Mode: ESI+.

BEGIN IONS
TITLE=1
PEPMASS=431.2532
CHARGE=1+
108.0808 62 C7H10N+
110.0966 323 C7H12N+
174.0912 999 C11H12NO+
175.0947 132
200.1075 88 C13H14NO+
226.1434 184 C12H20NO3+
238.1438 176 C13H20NO3+
255.1490 286 C16H19N2O+
256.1513 68
281.1646 105 C18H21N2O+
283.1807 160 C18H23N2O+
399.2279 624 C23H31N2O4+
400.2316 163
431.2560 506 C24H35N2O5+ (precursor)
END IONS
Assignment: Ion C24H35N2O5+, likely [M+H]+ of C24H34N2O5; structure open. Confidence 0.95. Eluted at 1006 s.

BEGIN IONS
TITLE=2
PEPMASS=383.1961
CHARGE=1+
159.0676 54
174.0912 999 C11H12NO+
175.0947 113
222.1123 101 C12H16NO3+
383.1963 813 C22H27N2O4+ (precursor)
END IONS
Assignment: Composition C22H27N2O4+; not identified further. May be an in-source fragment. Confidence 1.00. Eluted at 1008 s.

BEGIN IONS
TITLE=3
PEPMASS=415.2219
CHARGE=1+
70.0655 39
110.0965 67 C7H12N+
174.0912 48 C11H12NO+
190.0863 265 C11H12NO2+
191.0898 34
226.1437 57 C12H20NO3+
271.1439 45 C16H19N2O2+
369.1802 31
382.1871 28 C22H26N2O4+•
383.1966 56
397.2131 152 C23H29N2O4+
398.2174 34
413.2084 75
415.2232 999 C23H31N2O5+ (precursor)
END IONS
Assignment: Formula C23H30N2O5, ion [M+H]+. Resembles 7-Hydroxymitragynine (CCC1CN2CCC3(O)C(=Nc4cccc(OC)c43)C2CC1C(=COC)C(=O)OC) but not peak for peak; possibly an isomer. Eluted at 1008 s.

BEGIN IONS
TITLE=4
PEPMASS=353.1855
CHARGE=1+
144.0807 11 C10H10N+
230.1396 12
233.1069 68 C16H13N2+
234.1110 12
251.1548 12 C17H19N2+
262.1465 98 C18H18N2+•
263.1498 22
265.1333 19 C17H17N2O+
277.0966 18
293.1640 78 C19H21N2O+
294.1663 21
295.1437 13 C18H19N2O2+
321.1591 18 C20H21N2O2+
353.1855 999 C21H25N2O3+ (precursor)
END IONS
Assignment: Composition C21H25N2O3+; not identified further. May be an in-source fragment. Confidence 0.98. Eluted at 1009 s.

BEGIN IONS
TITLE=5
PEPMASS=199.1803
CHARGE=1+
72.0447 61 C3H6NO+
74.0967 999 C4H12N+
75.1001 48
83.0857 69 C6H11+
100.0758 337 C5H10NO+
114.0549 76
199.1803 499 C11H23N2O+ (precursor)
END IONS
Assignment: Ion C11H23N2O+, likely [M+H]+ of C11H22N2O; structure open. Class: Organic carbonic acids and derivatives. Confidence 0.95. Eluted at 1009 s.
Ranked candidates for C11H22N2O [M+H]+: 3-cyclohexyl-1,1-diethylurea, CCN(CC)C(=O)NC1CCCCC1, p=0.20; none of these, p=0.80

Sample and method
Organism or sample type: Mitragyna speciosa
Acquired on: Q Exactive Plus
Strain: red vein
Method: positive mode, Q Exactive Plus
Material: leaf
Dataset: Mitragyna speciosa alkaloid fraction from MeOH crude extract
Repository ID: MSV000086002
